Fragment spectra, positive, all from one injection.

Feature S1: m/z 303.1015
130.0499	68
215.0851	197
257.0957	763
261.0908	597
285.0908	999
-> Precursor ion composition C20H15O3+; no structure assigned. tR 4.9 min.
Fragment ions: 215.0851: C17H11+ | 257.0957: C19H13O+ | 261.0908: C18H13O2+ | 285.0908: C20H13O2+

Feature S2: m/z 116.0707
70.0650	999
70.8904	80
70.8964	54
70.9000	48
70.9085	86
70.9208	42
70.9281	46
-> Likely formula C5H9NO2 ([M+H]+, ion C5H10NO2+). Likely class: Carboxylic acids and derivatives. tR 5.1 min.
Fragment ions: 70.0650: C4H8N+
Structure candidates for C5H9NO2 [M+H]+, most likely first: Proline, O=C(O)C1CCCN1: 44% | Allylglycine, C=CCC(N)C(=O)O: 4% | something else: 52%

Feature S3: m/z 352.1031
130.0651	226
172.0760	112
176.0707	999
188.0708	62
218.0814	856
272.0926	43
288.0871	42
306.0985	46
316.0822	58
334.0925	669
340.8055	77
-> Likely formula C16H17NO8 ([M+H]+, ion C16H18NO8+). tR 5.6 min.
Fragment ions: 130.0651: C9H8N+ | 172.0760: C11H10NO+ | 176.0707: C10H10NO2+ | 188.0708: C11H10NO2+ | 218.0814: C12H12NO3+ | 334.0925: C16H16NO7+
Structure candidates for C16H17NO8 [M+H]+, most likely first: O=C(O)Cc1cn(C2OC(C(=O)O)C(O)C(O)C2O)c2ccccc12 (in silico): 17% | something else: 83%

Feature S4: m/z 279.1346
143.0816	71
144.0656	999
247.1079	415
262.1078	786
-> Likely formula C14H18N2O4 ([M+H]+, ion C14H19N2O4+). Likely class: Carboxylic acids and derivatives. tR 5.8 min.
Fragment ions: 143.0816: C6H11N2O2+ | 144.0656: C6H10NO3+ | 247.1079: C13H15N2O3+
Structure candidates for C14H18N2O4 [M+H]+, most likely first: COC(=O)C(CCC(N)=O)NC(=O)Cc1ccccc1 (in silico): 23% | something else: 77%

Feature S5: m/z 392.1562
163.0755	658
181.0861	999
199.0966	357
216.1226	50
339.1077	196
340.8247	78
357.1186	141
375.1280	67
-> Likely formula C16H22O10 ([M+NH4]+, ion C16H26NO10+). tR 5.8 min.
Fragment ions: 163.0755: C10H11O2+ | 181.0861: C10H13O3+ | 199.0966: C10H15O4+ | 216.1226: C10H18NO4+ | 339.1077: C16H19O8+ | 375.1280: C16H23O10+

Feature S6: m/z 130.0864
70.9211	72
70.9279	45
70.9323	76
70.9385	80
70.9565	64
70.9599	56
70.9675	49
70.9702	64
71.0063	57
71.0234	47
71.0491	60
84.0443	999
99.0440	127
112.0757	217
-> Composition C6H12NO2+; not identified further. tR 6.0 min.
Fragment ions: 71.0491: C4H7O+ | 84.0443: C4H6NO+ | 99.0440: C5H7O2+ | 112.0757: C6H10NO+

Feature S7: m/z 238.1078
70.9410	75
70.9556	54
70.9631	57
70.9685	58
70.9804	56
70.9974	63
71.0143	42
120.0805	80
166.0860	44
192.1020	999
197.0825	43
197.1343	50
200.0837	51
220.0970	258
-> Composition C12H16NO4+; not identified further. tR 6.1 min.
Fragment ions: 120.0805: C8H10N+ | 166.0860: C9H12NO2+ | 192.1020: C11H14NO2+ | 220.0970: C12H14NO3+

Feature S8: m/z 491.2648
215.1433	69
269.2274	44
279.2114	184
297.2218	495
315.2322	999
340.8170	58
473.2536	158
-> Composition C27H39O8+; not identified further. tR 6.5 min.
Fragment ions: 215.1433: C15H19O+ | 315.2322: C21H31O2+ | 473.2536: C27H37O7+

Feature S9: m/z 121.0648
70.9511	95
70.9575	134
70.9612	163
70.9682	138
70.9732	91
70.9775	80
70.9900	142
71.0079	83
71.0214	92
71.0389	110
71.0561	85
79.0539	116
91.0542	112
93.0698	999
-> Composition C8H9O+; not identified further. tR 6.9 min.
Fragment ions: 79.0539: C6H7+ | 91.0542: C7H7+ | 93.0698: C7H9+

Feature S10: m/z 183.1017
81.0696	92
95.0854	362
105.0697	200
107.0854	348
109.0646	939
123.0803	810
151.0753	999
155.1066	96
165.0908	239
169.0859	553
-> Composition C10H15O3+; not identified further. tR 7.1 min.
Fragment ions: 81.0696: C6H9+ | 95.0854: C7H11+ | 105.0697: C8H9+ | 107.0854: C8H11+ | 109.0646: C7H9O+ | 123.0803: C8H11O+ | 151.0753: C9H11O2+ | 155.1066: C9H15O2+ | 165.0908: C10H13O2+ | 169.0859: C9H13O3+

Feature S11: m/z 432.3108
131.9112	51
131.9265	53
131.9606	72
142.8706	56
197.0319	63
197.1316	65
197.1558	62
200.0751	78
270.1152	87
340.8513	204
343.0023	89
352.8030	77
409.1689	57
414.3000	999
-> Composition C26H42NO4+; not identified further. tR 9.1 min.
Fragment ions: 197.1316: C15H17+ | 414.3000: C26H40NO3+

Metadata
Source: Homo sapiens
Mass spectrometer: LTQ Orbitrap
Treatment: bilberry (Vaccinium myrtillus) supplement
Method: positive ionization, DDA, LTQ Orbitrap
Time: 24 h
Material: urine
Title: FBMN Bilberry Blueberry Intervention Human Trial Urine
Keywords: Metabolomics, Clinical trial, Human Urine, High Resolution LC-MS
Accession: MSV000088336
